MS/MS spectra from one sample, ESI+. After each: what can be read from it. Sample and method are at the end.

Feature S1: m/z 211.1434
over 50% at m/z 86.0961 [C5H12N+].
10 to 50% at m/z 70.0649 [C4H8N+] / 87.0994 / 72.0805 [C4H10N+] / 184.1522 / 71.0682 / 168.1377 [C10H18NO+] / 185.1642 / 140.1429 [C9H18N+].
up to 10% at m/z 98.0596 [C5H8NO+] / 99.0630 / 114.0909 [C6H12NO+] / 139.1305 / 156.1572 / 57.0697 [C4H9+] / 195.1372 / 183.1488 [C10H19N2O+].
Which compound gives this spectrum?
The ion is C11H19N2O2+. Confidence 1.00. It comes off at 527 s.
Candidates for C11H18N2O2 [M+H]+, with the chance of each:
Cyclo(proline-leucine), CC(C)CC1NC(=O)C2CCCN2C1=O (0.22)
other (0.78)

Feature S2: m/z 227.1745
over 50% at m/z 100.1117 [C6H14N+] / 227.1748 [C12H23N2O2+ precursor].
10 to 50% at m/z 209.1641 [C12H21N2O+] / 86.0961 [C5H12N+].
up to 10% at m/z 209.1280 / 83.0852 [C6H11+] / 95.0852 [C7H11+] / 109.1007 [C8H13+] / 175.1474 / 199.0859 / 69.0695 [C5H9+] / 97.1008 [C7H13+] / 55.0540 [C4H7+] / 81.0695 [C6H9+] / 86.0597 [C4H8NO+].
Best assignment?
The ion is C12H23N2O2+. Confidence 0.96. It comes off at 513 s.

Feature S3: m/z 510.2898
over 50% at m/z 229.1541 [C11H21N2O3+] / 70.0649 [C4H8N+].
10 to 50% at m/z 86.0961 [C5H12N+] / 351.2019 [C17H27N4O4+] / 183.1487 [C10H19N2O+] / 266.1131 [C12H16N3O4+].
up to 10% at m/z 156.1378 [C9H18NO+] / 230.1576 / 326.2067 [C16H28N3O4+] / 211.1436 [C11H19N2O2+] / 116.0703 [C5H10NO2+].
Identity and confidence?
C24H40N5O7+; most likely C24H39N5O7 as [M+H]+. No structure assigned. Confidence 0.98. It comes off at 513 s.

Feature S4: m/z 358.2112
over 50% at m/z 245.1277 [C14H17N2O2+] / 358.2114 [C20H28N3O3+ precursor].
10 to 50% at m/z 126.1273 [C8H16N+] / 86.0961 [C5H12N+] / 70.0649 [C4H8N+] / 188.0700 [C11H10NO2+] / 199.1798 [C11H23N2O+] / 116.0701 [C5H10NO2+].
up to 10% at m/z 246.1313 / 312.2062 [C19H26N3O+] / 58.0649 [C3H8N+] / 244.1749 / 129.1017 [C6H13N2O+] / 229.1537 [C11H21N2O3+] / 72.0805 [C4H10N+] / 84.0804 [C5H10N+].
Annotation?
C20H28N3O3+; most likely C20H27N3O3 as [M+H]+. No structure assigned. Confidence 0.85. It comes off at 496 s.

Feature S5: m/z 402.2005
over 50% at m/z 213.1228 [C10H17N2O3+].
10 to 50% at m/z 70.0649 [C4H8N+] / 116.0702 [C5H10NO2+].
up to 10% at m/z 214.1266 / 162.0910 [C10H12NO+].
Annotation?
C21H28N3O5+; most likely C21H27N3O5 as [M+H]+. No structure assigned. Confidence 0.99. It comes off at 521 s.
Candidates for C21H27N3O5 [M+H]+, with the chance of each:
CC(=O)NC(Cc1ccccc1)C(=O)N1CCCC1C(=O)N1CCCC1C(=O)O (in silico) (0.17)
CC(NC(=O)Cc1ccccc1)C(=O)N1CCCC1C(=O)N1CCCC1C(=O)O (0.03)
other (0.80)

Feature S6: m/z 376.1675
over 50% at m/z 229.1539 [C11H21N2O3+] / 263.1382 [C14H19N2O3+] / 70.0649 [C4H8N+] / 319.1100 [C16H19N2O3S+].
10 to 50% at m/z 170.0594 / 217.1328 [C13H17N2O+] / 172.1115 [C12H14N+] / 376.1679 [C19H26N3O3S+ precursor] / 245.1277 [C14H17N2O2+] / 187.1071 [C8H15N2O3+] / 130.0646 [C9H8N+] / 160.1115 [C11H14N+] / 199.1223 [C13H15N2+] / 120.0803 [C8H10N+] / 98.0596 [C5H8NO+] / 182.0957 / 104.0524 [C4H10NS+] / 183.1486 [C10H19N2O+].
Identity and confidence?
Level 4: C19H25N3O3S | [M+H]+. It comes off at 517 s.

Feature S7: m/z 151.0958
over 50% at m/z 45.0334 [C2H5O+] / 109.0644 / 89.0594 [C4H9O2+].
10 to 50% at m/z 123.0800 / 59.0490 [C3H7O+] / 123.1164 / 109.1008 / 43.0177 [C2H3O+] / 107.0851 / 133.1008.
up to 10% at m/z 93.0695 / 126.0138 / 95.0852 / 81.0696 / 43.0541 [C3H7+] / 151.0960 [C6H15O4+ precursor] / 73.0646 [C4H9O+] / 105.0695.
Identity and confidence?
The ion is C6H15O4+. May be an in-source fragment. Confidence 1.00. It comes off at 541 s.

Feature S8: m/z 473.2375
over 50% at m/z 70.0648 [C4H8N+] / 211.1069 [C10H15N2O3+] / 217.1327 [C13H17N2O+].
10 to 50% at m/z 245.1275 [C14H17N2O2+] / 116.0701 [C5H10NO2+] / 229.0964 [C13H13N2O2+] / 212.1105 / 229.1538 [C11H21N2O3+] / 218.1364.
up to 10% at m/z 330.1801 [C18H24N3O3+] / 71.0682 / 184.0750 [C12H10NO+] / 215.1382 [C10H19N2O3+] / 86.0961 [C5H12N+] / 197.1278 [C10H17N2O2+] / 246.1313.
What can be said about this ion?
C24H33N4O6+; most likely C24H32N4O6 as [M+H]+. No structure assigned. Confidence 1.00. It comes off at 533 s.

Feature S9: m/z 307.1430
over 50% at m/z 290.1168 [C19H16NO2+] / 244.1114 [C18H14N+].
10 to 50% at m/z 89.0594 / 87.0437 [C4H7O2+] / 57.0697 [C4H9+] / 71.0853 [C5H11+] / 107.0699 / 85.1008 / 234.1272 [C17H16N+] / 227.1999 / 261.0777 [C17H11NO2+•] / 151.0959 / 230.0958 [C17H12N+] / 101.0593 [C5H9O2+] / 116.0702 [C5H10NO2+] / 291.1201.
up to 10% at m/z 59.0489 [C3H7O+] / 70.0648 [C4H8N+].
What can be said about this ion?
The ion is C19H19N2O2+. Confidence 0.98. It comes off at 542 s.

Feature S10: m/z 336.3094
over 50% at m/z 89.0593 / 87.0437 [C4H7O2+] / 151.0959 [C6H15O4+].
10 to 50% at m/z 313.1061 / 144.0836 / 59.0489 [C3H7O+] / 133.0854 / 70.0648 / 57.0696 [C4H9+] / 71.0853 [C5H11+] / 85.1008 [C6H13+] / 204.1236 / 86.0961 / 295.0952 / 120.0802.
up to 10% at m/z 84.9593 / 116.0702 / 331.1163.
Best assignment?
The ion is C18H42NO4+. Confidence 1.00. It comes off at 501 s.

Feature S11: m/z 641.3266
over 50% at m/z 356.1592 [C19H22N3O4+] / 70.0649 [C4H8N+].
10 to 50% at m/z 357.1626 / 427.1960 [C22H27N4O5+] / 169.0966 [C8H13N2O2+] / 240.1699 [C12H22N3O2+] / 428.1992 [C17H28N6O7+•] / 268.1648 [C13H22N3O3+] / 72.0805 [C4H10N+].
up to 10% at m/z 116.0702 [C5H10NO2+] / 399.2012 [C21H27N4O4+] / 314.1701 [C14H24N3O5+] / 215.1381 [C10H19N2O3+] / 241.1737 / 141.1017 [C7H13N2O+] / 89.0594 / 217.1177 [C9H17N2O4+].
What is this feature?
C32H45N6O8+; most likely C32H44N6O8 as [M+H]+. No structure assigned. Confidence 0.98. It comes off at 516 s.

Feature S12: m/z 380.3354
over 50% at m/z 70.0649 / 72.0805 / 89.0594.
10 to 50% at m/z 133.0854 / 195.1221 [C8H19O5+] / 118.0858 / 86.0961 / 217.1326 / 335.2785 [C18H39O5+] / 227.1022 / 116.0700 / 120.0804 / 57.0696 [C4H9+] / 71.0853 [C5H11+] / 85.1008 [C6H13+] / 245.1283 / 143.1172.
up to 10% at m/z 268.1647.
What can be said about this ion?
The ion is C20H46NO5+. Likely class: Organooxygen compounds. Confidence 1.00. It comes off at 501 s.

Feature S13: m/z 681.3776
over 50% at m/z 229.1541 [C11H21N2O3+] / 212.1025 [C9H14N3O3+].
10 to 50% at m/z 440.2493 [C20H34N5O6+] / 244.1286 [C10H18N3O4+] / 214.1433 [C11H20NO3+] / 473.1503.
up to 10% at m/z 86.0961 [C5H12N+] / 242.1380 [C12H20NO4+] / 184.1076 [C8H14N3O2+] / 230.1577 / 343.1969 [C15H27N4O5+] / 195.0760 [C9H11N2O3+] / 89.0594 [C4H9O2+] / 423.2225 [C20H31N4O6+].
Best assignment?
C32H53N6O10+; most likely C32H52N6O10 as [M+H]+. No structure assigned. Confidence 0.90. It comes off at 521 s.

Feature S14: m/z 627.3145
over 50% at m/z 340.1314 / 86.0961 [C5H12N+] / 217.1360 [C10H21N2OS+].
10 to 50% at m/z 383.2277 [C18H31N4O5+] / 229.1540 [C11H21N2O3+] / 425.2203 [C20H33N4O4S+] / 104.0524 [C4H10NS+] / 70.0649 [C4H8N+] / 286.1754 [C13H24N3O4+] / 245.1294.
up to 10% at m/z 209.0913 [C10H13N2O3+] / 288.1907 [C13H26N3O4+] / 341.1347 / 453.2147 [C21H33N4O5S+] / 360.1907 / 171.1123 [C8H15N2O2+] / 175.1070 [C7H15N2O3+] / 155.0810 [C7H11N2O2+].
Which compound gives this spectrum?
C28H47N6O8S+; most likely C28H46N6O8S as [M+H]+. No structure assigned. Likely class: Polypeptides. Confidence 0.93. It comes off at 510 s.
Candidates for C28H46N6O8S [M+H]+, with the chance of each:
CCC(C)C(NC(=O)C(CCSC)NC(=O)C1CCCN1C(=O)C1CCC(=O)N1)C(=O)NCC(=O)NC(C(=O)O)C(C)C (in silico) (0.18)
other (0.82)

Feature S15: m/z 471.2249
over 50% at m/z 104.0524 [C4H10NS+] / 70.0649 [C4H8N+] / 229.1539 [C11H21N2O3+].
10 to 50% at m/z 86.0961 [C5H12N+] / 209.0914 [C10H13N2O3+] / 340.1312 [C15H22N3O4S+] / 263.1414 / 181.0965 [C9H13N2O2+] / 247.1105 / 56.0493 [C3H6N+] / 116.0702 [C5H10NO2+] / 215.1382 [C10H19N2O3+] / 120.0804 [C8H10N+].
up to 10% at m/z 132.1013 [C6H14NO2+] / 229.0967 [C13H13N2O2+] / 211.1435 [C11H19N2O2+] / 217.1359 [C10H21N2OS+] / 72.0805 [C4H10N+].
Which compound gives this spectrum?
C21H35N4O6S+; most likely C21H34N4O6S as [M+H]+. No structure assigned. Confidence 0.93. It comes off at 516 s.

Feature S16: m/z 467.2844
over 50% at m/z 70.0649 [C4H8N+] / 253.1539 [C13H21N2O3+] / 197.1278 [C10H17N2O2+] / 169.1330 [C9H17N2O+].
10 to 50% at m/z 116.0702 [C5H10NO2+] / 312.1908 [C15H26N3O4+].
up to 10% at m/z 86.0960 [C5H12N+] / 89.0594 / 215.1387 [C10H19N2O3+] / 133.0856 / 247.1100 [C18H15O+] / 254.1575 / 72.0806 [C4H10N+] / 120.0804 [C8H10N+] / 229.1538 [C11H21N2O3+] / 326.2070 [C16H28N3O4+].
Annotation?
C23H39N4O6+; most likely C23H38N4O6 as [M+H]+. No structure assigned. Confidence 0.98. It comes off at 544 s.

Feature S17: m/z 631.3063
over 50% at m/z 428.2123 [C18H30N5O7+].
10 to 50% at m/z 331.1601 [C13H23N4O6+] / 70.0649 [C4H8N+] / 229.0964 [C13H13N2O2+] / 429.2158 / 226.1179 [C10H16N3O3+] / 244.1284 [C10H18N3O4+].
up to 10% at m/z 323.1700 [C15H23N4O4+] / 184.0750 [C12H10NO+] / 341.1811 [C15H25N4O5+] / 234.1077 [C8H16N3O5+] / 217.0810 [C8H13N2O5+] / 216.0972 [C8H14N3O4+] / 258.1076 [C10H16N3O5+] / 195.1121 [C10H15N2O2+].
What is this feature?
C30H43N6O9+; most likely C30H42N6O9 as [M+H]+. No structure assigned. Likely class: Polypeptides. Confidence 0.94. It comes off at 502 s.
Candidates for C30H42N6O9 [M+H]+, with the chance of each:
CCC(=O)NC(Cc1ccccc1)C(=O)N1CCCC1C(=O)N1CCCC1C(=O)NC(CCC(N)=O)C(=O)NC(CO)C(=O)O (in silico) (0.10)
other (0.90)

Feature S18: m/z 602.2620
over 50% at m/z 70.0649 [C4H8N+] / 217.1328 [C13H17N2O+].
10 to 50% at m/z 245.1277 [C14H17N2O2+] / 340.1314 [C15H22N3O4S+] / 116.0701 [C5H10NO2+].
up to 10% at m/z 360.1908 / 263.1382 [C14H19N2O3+] / 218.1364 / 229.1539 [C11H21N2O3+] / 257.0947 / 167.0809 [C8H11N2O2+] / 243.0790 / 246.1311.
Best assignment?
C29H40N5O7S+; most likely C29H39N5O7S as [M+H]+. No structure assigned. Confidence 0.99. It comes off at 544 s.
Candidates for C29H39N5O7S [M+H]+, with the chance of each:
CSCCC(NC(=O)C1CCC(=O)N1)C(=O)N1CCCC1C(=O)NC(Cc1ccccc1)C(=O)N1CCCC1C(=O)O (in silico) (0.21)
other (0.79)

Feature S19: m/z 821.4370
over 50% at m/z 215.1383 [C10H19N2O3+] / 437.2016 / 169.1330 [C9H17N2O+] / 409.2068 / 338.1337 [C15H20N3O6+].
10 to 50% at m/z 272.1598 [C12H22N3O4+] / 155.0810 [C7H11N2O2+] / 197.1278 [C10H17N2O2+] / 581.3641 [C28H49N6O7+] / 385.2432 [C18H33N4O5+] / 438.2046 / 367.2325 [C18H31N4O4+].
up to 10% at m/z 550.2851 / 310.2116 [C16H28N3O3+] / 410.2104 / 127.0862 [C6H11N2O+] / 86.0961 [C5H12N+] / 607.3057 [C28H43N6O9+].
What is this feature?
C38H61N8O12+; most likely C38H60N8O12 as [M+H]+. No structure assigned. Confidence 0.93. It comes off at 497 s.
Candidates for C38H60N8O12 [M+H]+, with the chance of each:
CC(C)CC(NC(=O)C(NC(=O)C1CCCN1C(=O)C(CCC(=O)O)NC(=O)C1CCC(=O)N1)C(C)C)C(=O)NCC(=O)N1CCCC1C(=O)NC(C(=O)O)C(C)C (in silico) (0.20)
other (0.80)

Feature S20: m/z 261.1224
over 50% at m/z 261.1225 [C14H17N2O3+ precursor] / 70.0649 [C4H8N+] / 136.0752 [C8H10NO+].
10 to 50% at m/z 155.0809 [C7H11N2O2+] / 143.1060 / 233.1276 [C13H17N2O2+].
up to 10% at m/z 107.0487 [C7H7O+] / 57.0697 / 215.1171 / 98.0597 [C5H8NO+] / 120.0803 / 71.0852 / 85.1008 / 125.0956 / 116.0702 / 89.0593 / 147.0437 [C9H7O2+] / 107.0697.
What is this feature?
Formula C14H16N2O3, ion [M+H]+. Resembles cyclo(tyrosyl-prolyl) (O=C1C(Cc2ccc(O)cc2)N=C(O)C2CCCN12) but not peak for peak; possibly an isomer. It comes off at 508 s.

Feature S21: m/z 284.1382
over 50% at m/z 130.0646 [C9H8N+].
10 to 50% at m/z 284.1382 [C16H18N3O2+ precursor] / 70.0648.
up to 10% at m/z 132.0802 [C9H10N+] / 131.0679 / 153.0652 [C7H9N2O2+] / 89.0593 / 133.0853.
What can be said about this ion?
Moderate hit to cyclo(L-Trp-L-Pro), C1(=O)NC(Cc2c[nH]c3ccccc23)C(=O)N2CCCC12; C16H17N3O2 as [M+H]+. The formula is firmer than the structure. It comes off at 532 s.

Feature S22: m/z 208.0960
over 50% at m/z 73.0645 [C4H9O+].
10 to 50% at m/z 152.0701 [C8H10NO2+] / 59.0489 [C3H7O+].
up to 10% at m/z 134.0596 [C8H8NO+] / 57.0333 [C3H5O+] / 74.0679 / 131.1061.
Identity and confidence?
C11H14NO3+; most likely C11H13NO3 as [M+H]+. No structure assigned. Confidence 0.92. It comes off at 531 s.
Candidates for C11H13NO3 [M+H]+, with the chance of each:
N-[2-(4-hydroxyphenyl)-2-oxoethyl]propanamide, CCC(=O)NCC(=O)c1ccc(O)cc1 (0.35)
other (0.65)

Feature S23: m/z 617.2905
over 50% at m/z 428.2124 [C18H30N5O7+] / 70.0649 [C4H8N+].
10 to 50% at m/z 331.1601 [C13H23N4O6+] / 217.1328 [C13H17N2O+] / 245.1276 [C14H17N2O2+] / 226.1179 [C10H16N3O3+] / 429.2167.
up to 10% at m/z 211.1434 [C11H19N2O2+] / 183.1486 [C10H19N2O+] / 323.1700 [C15H23N4O4+] / 259.0738 [C18H11O2+] / 316.1854 [C14H26N3O5+] / 217.0813 [C8H13N2O5+] / 341.1809 [C15H25N4O5+] / 229.1539 [C11H21N2O3+] / 195.1122 [C10H15N2O2+] / 216.0972 [C8H14N3O4+] / 155.0810 [C7H11N2O2+].
What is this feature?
C29H41N6O9+; most likely C29H40N6O9 as [M+H]+. No structure assigned. Confidence 0.99. It comes off at 499 s.

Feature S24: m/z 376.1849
over 50% at m/z 70.0649 [C4H8N+] / 263.1382 [C14H19N2O3+].
10 to 50% at m/z 229.1540 [C11H21N2O3+].
up to 10% at m/z 120.0804 [C8H10N+] / 217.1328 [C13H17N2O+] / 264.1416 / 86.0961 [C5H12N+] / 227.1997.
Annotation?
C19H26N3O5+; most likely C19H25N3O5 as [M+H]+. No structure assigned. Likely class: Polypeptides. Confidence 0.99. It comes off at 541 s.
Candidates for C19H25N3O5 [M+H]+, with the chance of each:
CC(=O)NC(C)C(=O)N1CCCC1C(=O)NC(Cc1ccccc1)C(=O)O (in silico) (0.16)
other (0.84)

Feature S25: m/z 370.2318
over 50% at m/z 86.0961 [C5H12N+] / 116.0701 [C5H10NO2+] / 72.0805 [C4H10N+].
10 to 50% at m/z 229.1539 [C11H21N2O3+] / 70.0649 [C4H8N+] / 215.1384 [C10H19N2O3+].
up to 10% at m/z 311.0675 / 342.1099 / 329.0789 / 128.1065 [C7H14NO+] / 195.0613 / 156.1014 [C8H14NO2+] / 294.0856 / 142.0859 [C7H12NO2+].
What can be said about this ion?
C18H32N3O5+; most likely C18H31N3O5 as [M+H]+. No structure assigned. Confidence 0.97. It comes off at 531 s.

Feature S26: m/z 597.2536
over 50% at m/z 245.1125 [C10H17N2O5+].
10 to 50% at m/z 70.0649 [C4H8N+] / 136.0752 [C8H10NO+] / 89.0593 [C4H9O2+] / 72.0805 [C4H10N+].
up to 10% at m/z 133.0855 [C6H13O3+] / 246.1159 / 86.0961 [C5H12N+] / 229.1537 [C11H21N2O3+] / 408.1743 [C19H26N3O7+] / 360.1905 [C19H26N3O4+].
What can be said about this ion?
C30H37N4O9+; most likely C30H36N4O9 as [M+H]+. No structure assigned. Confidence 0.93. It comes off at 545 s.
Candidates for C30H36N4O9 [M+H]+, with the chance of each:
CC(=O)NC(Cc1ccccc1)C(=O)NC(Cc1ccc(O)cc1)C(=O)N1CCCC1C(=O)NC(CCC(=O)O)C(=O)O (in silico) (0.10)
other (0.90)

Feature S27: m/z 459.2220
over 50% at m/z 70.0649 [C4H8N+] / 197.0914 [C9H13N2O3+].
10 to 50% at m/z 217.1328 [C13H17N2O+] / 360.1906 [C19H26N3O4+] / 116.0702 [C5H10NO2+] / 86.0961 [C5H12N+] / 316.1645 [C17H22N3O3+] / 169.1330 [C9H17N2O+] / 263.1382 [C14H19N2O3+].
up to 10% at m/z 245.1277 [C14H17N2O2+] / 197.1277 [C10H17N2O2+] / 198.0956 / 72.0805 [C4H10N+].
Identity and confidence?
C23H31N4O6+; most likely C23H30N4O6 as [M+H]+. No structure assigned. Confidence 0.99. It comes off at 509 s.
Candidates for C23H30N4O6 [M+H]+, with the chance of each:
CC(=O)NCC(=O)N1CCCC1C(=O)NC(Cc1ccccc1)C(=O)N1CCCC1C(=O)O (in silico) (0.22)
other (0.78)

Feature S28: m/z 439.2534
over 50% at m/z 211.1434 [C11H19N2O2+] / 70.0649 [C4H8N+] / 116.0702 [C5H10NO2+] / 326.2063 [C16H28N3O4+] / 183.1486 [C10H19N2O+].
10 to 50% at m/z 86.0961 [C5H12N+] / 72.0805 [C4H10N+] / 229.1539 [C11H21N2O3+] / 324.2272 [C17H30N3O3+] / 211.1075 [C10H15N2O3+].
up to 10% at m/z 295.1425 [C18H19N2O2+] / 215.1384 [C10H19N2O3+] / 244.1283 [C10H18N3O4+] / 327.2096 / 126.0543 [C6H8NO2+] / 212.1474 / 296.1958 [C15H26N3O3+].
Best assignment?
C21H35N4O6+; most likely C21H34N4O6 as [M+H]+. No structure assigned. Confidence 0.93. It comes off at 507 s.

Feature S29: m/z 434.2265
over 50% at m/z 70.0649 [C4H8N+] / 229.1539 [C11H21N2O3+] / 116.0702 [C5H10NO2+] / 72.0805 [C4H10N+].
10 to 50% at m/z 215.1383 [C10H19N2O3+] / 136.0752 [C8H10NO+] / 86.0961 [C5H12N+] / 192.1014 [C11H14NO2+].
up to 10% at m/z 220.0965 [C12H14NO3+] / 279.1330 [C14H19N2O4+] / 178.0856 [C10H12NO2+] / 211.1435 [C11H19N2O2+] / 230.1575 / 120.0804 [C8H10N+] / 183.1488 [C10H19N2O+] / 275.1749 [C16H23N2O2+] / 263.1380 [C14H19N2O3+].
Which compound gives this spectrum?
C22H32N3O6+; most likely C22H31N3O6 as [M+H]+. No structure assigned. Confidence 0.99. It comes off at 533 s.

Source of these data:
Organism: Archangium primigenium
MS platform: Orbitrap Fusion
Sample: method: Orbitrap Fusion
Data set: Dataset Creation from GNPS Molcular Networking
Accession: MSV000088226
